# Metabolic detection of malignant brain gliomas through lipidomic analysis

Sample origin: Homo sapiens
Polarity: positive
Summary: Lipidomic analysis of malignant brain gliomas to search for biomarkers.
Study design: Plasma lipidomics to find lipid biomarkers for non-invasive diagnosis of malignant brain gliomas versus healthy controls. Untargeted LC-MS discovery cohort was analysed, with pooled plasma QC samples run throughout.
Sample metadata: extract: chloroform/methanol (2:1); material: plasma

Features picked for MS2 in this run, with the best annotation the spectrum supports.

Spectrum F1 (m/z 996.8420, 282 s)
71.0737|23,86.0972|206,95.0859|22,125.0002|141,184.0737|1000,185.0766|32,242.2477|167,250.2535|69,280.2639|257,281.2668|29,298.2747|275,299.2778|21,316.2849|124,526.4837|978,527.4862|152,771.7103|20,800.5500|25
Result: No annotation.

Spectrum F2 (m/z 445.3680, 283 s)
57.0707|300 = C4H9+,69.0707|662 = C5H9+,71.0863|330 = C5H11+,81.0706|510 = C6H9+,83.0862|488 = C6H11+,93.0705|249 = C7H9+,95.0861|466 = C7H11+,97.1017|315 = C7H13+,107.0859|243 = C8H11+,109.1017|248 = C8H13+,111.1172|205 = C8H15+,121.1014|203 = C9H13+,139.0755|1000 = C8H11O2+,149.1326|187 = C11H17+,163.1483|197 = C12H19+,289.2886|188 = C21H37+ loss of C8H12O3,307.3001|257 = C21H39O+ loss of C8H10O2,445.3689|454 = C29H49O3+ (precursor)
Result: The ion is C29H49O3+. Estimated probability 0.98.

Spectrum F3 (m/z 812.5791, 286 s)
60.0817|36,86.0971|166 = C5H12N+,125.0002|90 = C2H6O4P+,184.0735|1000,185.0771|42,780.5538|124 = C44H79NO8P+ loss of CH4O,781.5584|35
Result: Ion formula probably C45H83NO9P+.

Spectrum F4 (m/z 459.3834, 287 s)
57.0708|147 = C4H9+,69.0707|239 = C5H9+,71.0863|173 = C5H11+,81.0706|294 = C6H9+,83.0863|181 = C6H11+,97.1018|142 = C7H13+,151.0757|122 = C9H11O2+,165.0912|806 = C10H13O2+,175.0758|126 = C11H11O2+,177.0911|245 = C11H13O2+,189.0912|239 = C12H13O2+,191.1070|188 = C12H15O2+,203.1069|1000 = C13H15O2+,217.1225|147 = C14H17O2+,231.1382|155 = C15H19O2+,235.1329|209 = C14H19O3+,427.3574|382 = C29H47O2+ loss of CH4O,459.3840|152 = C30H51O3+ (precursor)
Result: The ion is C30H51O3+. Estimated probability 0.99.

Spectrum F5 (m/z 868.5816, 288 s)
86.0971|195 = C5H12N+,125.0001|101 = C2H6O4P+,184.0736|1000,185.0771|41,732.5189|58,868.5842|59 = C51H83NO8P+ (precursor)
Result: Formula only (level 4): ion C51H83NO8P+; adduct uncertain.

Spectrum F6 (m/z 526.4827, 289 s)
57.0707|43 = C4H9+,60.0453|59 = C2H6NO+,67.0551|45 = C5H7+,69.0706|45 = C5H9+,71.0863|41 = C5H11+,81.0705|48 = C6H9+,83.0862|43 = C6H11+,94.0657|64 = C6H8N+,95.0862|61 = C7H11+,98.0605|50 = C5H8NO+,242.2479|223 = C15H32NO+,250.2529|141 = C17H32N+,262.2525|40 = C18H32N+,280.2637|398 = C18H34NO+,281.2664|44,298.2743|349 = C18H36NO2+,316.2848|156 = C18H38NO3+,526.4838|1000 = C32H64NO4+ (precursor)
Result: The ion is C32H64NO4+. Estimated probability 0.95.

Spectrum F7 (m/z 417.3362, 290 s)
57.0708|149 = C4H9+,69.0707|75 = C5H9+,71.0864|169 = C5H11+,81.0707|67 = C6H9+,83.0863|67 = C6H11+,85.1019|96 = C6H13+,137.0597|178 = C8H9O2+,151.0757|114 = C9H11O2+,153.0548|1000 = C8H9O3+,163.0758|47 = C10H11O2+,165.0548|47 = C9H9O3+,167.0707|66 = C9H11O3+,175.0753|56 = C11H11O2+,179.0701|105 = C10H11O3+,184.0736|93,193.0864|203 = C11H13O3+,207.1013|63 = C12H15O3+,417.3361|340 = C27H45O3+ (precursor)
Result: The ion is C27H45O3+. Estimated probability 1.00.

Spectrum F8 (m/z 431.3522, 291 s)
55.0553|106 = C4H7+,57.0707|198 = C4H9+,59.0615|39,69.0707|422 = C5H9+,71.0864|209 = C5H11+,83.0862|238 = C6H11+,85.0655|96 = C5H9O+,85.1022|124 = C6H13+,97.1018|226 = C7H13+,111.1175|45 = C8H15+,119.0861|173 = C9H11+,167.0704|1000 = C9H11O3+,168.0746|49,177.0920|91 = C11H13O2+,179.0710|51 = C10H11O3+,189.0919|47 = C12H13O2+,203.1076|98 = C13H15O2+,431.3523|954 = C28H47O3+ (precursor)
Result: The ion is C28H47O3+. Estimated probability 0.99.

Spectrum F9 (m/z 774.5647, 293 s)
60.0816|38,86.0971|169 = C5H12N+,125.0002|100 = C2H6O4P+,184.0735|1000,185.0770|55,774.5668|110 = C42H81NO9P+ (precursor)
Result: The ion is C42H81NO9P+. Estimated probability 0.95.

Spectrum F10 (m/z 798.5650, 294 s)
59.0613|33,60.0816|35,86.0971|191 = C5H12N+,125.0001|107 = C2H6O4P+,184.0736|1000,185.0773|27,780.5544|135 = C44H79NO8P+ loss of H2O,781.5569|30,798.5647|42 = C44H81NO9P+ (precursor)
Result: [M+H]+ of PC 36:4;O, C44H80NO9P. Estimated probability 0.93.

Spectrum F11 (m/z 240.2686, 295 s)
55.0551|67 = C4H7+ loss of C12H27N,57.0707|48 = C4H9+ loss of C12H25N,69.0707|188 = C5H9+ loss of C11H25N,70.0740|6,71.0863|50 = C5H11+ loss of C11H23N,83.0862|164 = C6H11+ loss of C10H23N,84.0895|6,85.1019|25 = C6H13+ loss of C10H21N,90.9773|6,97.1018|104 = C7H13+ loss of C9H21N,98.9759|13,104.9930|10,111.1174|24 = C8H15+ loss of C8H19N,198.1854|21,199.1884|6,240.2686|1000 = C16H34N+ (precursor)
Result: The ion is C16H34N+. Estimated probability 1.00.

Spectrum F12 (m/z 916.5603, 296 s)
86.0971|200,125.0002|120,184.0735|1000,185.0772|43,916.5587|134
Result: No annotation.

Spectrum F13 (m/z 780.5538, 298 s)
59.0612|35,60.0817|39,86.0971|185 = C5H12N+,125.0002|92 = C2H6O4P+,184.0735|1000,185.0774|38,780.5532|139 = C44H79NO8P+ (precursor)
Result: PC 36:5, C44H78NO8P, [M+H]+; phosphatidylcholine by its class-specific fragments.

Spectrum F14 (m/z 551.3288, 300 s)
57.0708|213 = C4H9+,59.0612|37,88.1127|32,91.0551|27,147.1167|38,251.0466|57 = C12H12O4P+,327.0782|1000 = C18H16O4P+,328.0819|102,383.1409|595 = C22H24O4P+ loss of C12H24,384.1441|94,439.2036|794 = C26H32O4P+ loss of C8H16,440.2066|152,495.2665|502 = C30H40O4P+ loss of C4H8,496.2698|120,551.3286|246 = C34H48O4P+ (precursor)
Result: The ion is C34H48O4P+. Estimated probability 0.99.

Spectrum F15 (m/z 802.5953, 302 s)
60.0816|34,86.0971|180 = C5H12N+,125.0001|91 = C2H6O4P+,184.0735|1000,185.0771|37,784.5855|113 = C44H83NO8P+ loss of H2O,785.5868|36
Result: [M+H]+ of PC 36:2;O, C44H84NO9P. Estimated probability 0.93.

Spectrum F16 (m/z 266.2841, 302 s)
55.0551|66 = C4H7+,56.0503|50 = C3H6N+,57.0708|28 = C4H9+,67.0550|178 = C5H7+ loss of C13H29N,69.0706|162 = C5H9+ loss of C13H27N,70.0657|15 = C4H8N+ loss of C14H28,71.0863|18 = C5H11+ loss of C13H25N,79.0548|11 = C6H7+ loss of C12H29N,81.0706|226 = C6H9+ loss of C12H27N,83.0862|136 = C6H11+ loss of C12H25N,84.0815|18 = C5H10N+ loss of C13H26,95.0861|262 = C7H11+ loss of C11H25N,97.1018|90 = C7H13+ loss of C11H23N,109.1017|113 = C8H13+ loss of C10H23N,111.1173|25 = C8H15+ loss of C10H21N,123.1171|35 = C9H15+ loss of C9H21N,149.0237|18,266.2842|1000 = C18H36N+ (precursor)
Result: The ion is C18H36N+. Estimated probability 1.00.

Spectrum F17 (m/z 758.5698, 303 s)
59.0612|30,60.0816|35,86.0971|155 = C5H12N+,104.1071|36,125.0002|98 = C2H6O4P+,184.0735|1000,185.0774|29,758.5685|199 = C42H81NO8P+ (precursor)
Result: phosphatidylcholine; PC 34:2; C42H80NO8P; [M+H]+.

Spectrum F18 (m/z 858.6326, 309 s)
60.0816|37,86.0971|206 = C5H12N+,125.0001|89 = C2H6O4P+,184.0735|1000,185.0766|35,800.5804|135,801.5833|36,822.5437|26
Result: Precursor ion composition C51H89NO7P+; no structure assigned.

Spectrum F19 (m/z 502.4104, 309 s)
57.0708|556 = C4H9+,59.0612|26,67.0551|106 = C5H7+,71.0863|180 = C5H11+,81.0706|96 = C6H9+,88.1128|36,109.1016|110 = C8H13+,123.1172|47 = C9H15+,127.1120|406 = C8H15O+,128.1153|24,141.1276|164 = C9H17O+,327.2533|492 = C19H35O4+ loss of C9H21NO2,328.2566|66,341.2688|1000 = C20H37O4+ loss of C8H19NO2,342.2719|124
Result: C28H56NO6+; most likely C28H52O6 as [M+NH4]+. No structure assigned. Likely class: Glycerolipids. Estimated probability 1.00.

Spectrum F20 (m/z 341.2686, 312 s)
57.0708|1000 = C4H9+,60.0451|165,67.0550|155 = C5H7+,69.0706|56 = C5H9+,71.0863|580 = C5H11+,81.0705|251 = C6H9+,83.0864|49 = C6H11+,85.1018|33,91.9363|30,95.0862|39,97.1015|33,109.1019|117 = C8H13+,123.1170|72 = C9H15+,127.1122|307 = C8H15O+,141.1275|299 = C9H17O+,299.2591|67 = C18H35O3+ loss of C2H2O,301.1411|366,341.2693|778 = C20H37O4+ (precursor)
Result: The ion is C20H37O4+. Estimated probability 0.99.

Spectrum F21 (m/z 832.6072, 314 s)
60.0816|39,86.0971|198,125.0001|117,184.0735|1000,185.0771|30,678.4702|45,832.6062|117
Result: No annotation.

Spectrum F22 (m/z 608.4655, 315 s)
59.0612|87,60.0816|77 = C3H10N+,71.0736|21,81.0706|21,86.0971|283 = C5H12N+,95.0860|30,104.1075|781 = C5H14NO+,105.1110|22,125.0001|117 = C2H6O4P+,184.0734|1000,185.0770|46,590.4551|56 = C32H65NO6P+ loss of H2O,608.4652|441 = C32H67NO7P+ (precursor)
Result: Level 3: LPC 24:0 | C32H66NO7P | [M+H]+.

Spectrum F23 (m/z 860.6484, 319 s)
60.0816|36,86.0971|175 = C5H12N+,125.0001|95 = C2H6O4P+,184.0735|1000,185.0769|38,784.5853|112,785.5915|34
Result: The ion is C51H91NO7P+. Estimated probability 0.97.

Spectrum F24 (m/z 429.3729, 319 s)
57.0708|97 = C4H9+,71.0863|110 = C5H11+,81.0706|53 = C6H9+,85.1019|63 = C6H13+,95.0863|60 = C7H11+,109.1016|35,135.0810|35,137.0963|44 = C9H13O+,149.0964|106 = C10H13O+,163.1119|184 = C11H15O+,165.0912|1000 = C10H13O2+,166.0947|50,175.1120|56 = C12H15O+,177.0912|121 = C11H13O2+,191.1069|116 = C12H15O2+,205.1225|97 = C13H17O2+,219.1382|57 = C14H19O2+,429.3732|644 = C29H49O2+ (precursor)
Result: The ion is C29H49O2+. Estimated probability 0.99.

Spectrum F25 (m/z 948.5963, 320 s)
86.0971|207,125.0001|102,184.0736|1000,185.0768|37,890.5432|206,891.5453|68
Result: Unknown.

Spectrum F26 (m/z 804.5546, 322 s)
60.0817|37,86.0971|181 = C5H12N+,125.0001|99 = C2H6O4P+,184.0735|1000,185.0770|109,186.0779|22,785.5886|87,786.5896|46,804.5550|42 = C46H79NO8P+ (precursor)
Result: Lipid: PC 38:7 (C46H78NO8P, [M+H]+).

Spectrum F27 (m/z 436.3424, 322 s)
57.0707|85 = C4H9+,69.0706|78 = C5H9+,71.0864|183 = C5H11+,81.0706|69 = C6H9+,83.0862|85 = C6H11+,95.0862|79 = C7H11+,97.1018|79 = C7H13+,109.1020|46 = C8H13+,111.1174|46 = C8H15+,121.1014|32,135.1171|28,149.0235|1000 = C8H5O3+,150.0270|51,167.0340|166 = C8H7O4+,279.1601|43 = C16H23O4+ loss of C10H23N,301.2882|61,319.2997|130 = C22H39O+ loss of C4H7NO3,351.3258|117 = C23H43O2+ loss of C3H3NO2
Result: C26H46NO4+; most likely C26H42O4 as [M+NH4]+. No structure assigned. Estimated probability 0.92.
Possible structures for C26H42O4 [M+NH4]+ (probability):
  bis(3,5,5-trimethylhexyl) benzene-1,4-dicarboxylate, CC(CCOC(=O)c1ccc(C(=O)OCCC(C)CC(C)(C)C)cc1)CC(C)(C)C (6%)
  bis(3,5,5-trimethylhexyl) benzene-1,3-dicarboxylate, CC(CCOC(=O)c1cccc(C(=O)OCCC(C)CC(C)(C)C)c1)CC(C)(C)C (4%)
  bis(2,6-dimethylheptyl) benzene-1,3-dicarboxylate, CC(C)CCCC(C)COC(=O)c1cccc(C(=O)OCC(C)CCCC(C)C)c1 (3%)
  not listed (87%)

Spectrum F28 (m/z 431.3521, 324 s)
57.0708|135 = C4H9+,69.0707|73 = C5H9+,71.0864|168 = C5H11+,81.0707|74 = C6H9+,83.0862|65 = C6H11+,85.1019|102 = C6H13+,95.0860|76 = C7H11+,137.0598|82 = C8H9O2+,151.0756|316 = C9H11O2+,165.0550|133 = C9H9O3+,165.0911|129 = C10H13O2+,167.0704|1000 = C9H11O3+,179.0706|73 = C10H11O3+,189.0915|77 = C12H13O2+,193.0861|112 = C11H13O3+,203.1071|71 = C13H15O2+,207.1019|157 = C12H15O3+,431.3524|718 = C28H47O3+ (precursor)
Result: The ion is C28H47O3+. Likely class: Prenol lipids. Estimated probability 0.99.

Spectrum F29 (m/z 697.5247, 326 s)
59.0613|97 = C2H7N2+,67.0550|22,69.0706|29 = C5H9+,71.0737|56,86.0971|508 = C5H12N+,88.1127|83 = C5H14N+,91.9297|21,95.0863|30 = C7H11+,146.9820|465 = C2H5NaO4P+,184.0743|30,280.2636|24,474.4697|38,492.4778|14,514.4604|672 = C32H61NNaO2+ loss of C5H14NO4P,515.4636|202,638.4524|533 = C34H66NNaO6P+ loss of C3H9N,639.4579|132,697.5261|1000 = C37H75N2NaO6P+ (precursor)
Result: [M+Na]+ of SM 32:1;O2, C37H75N2O6P. Estimated probability 0.98.
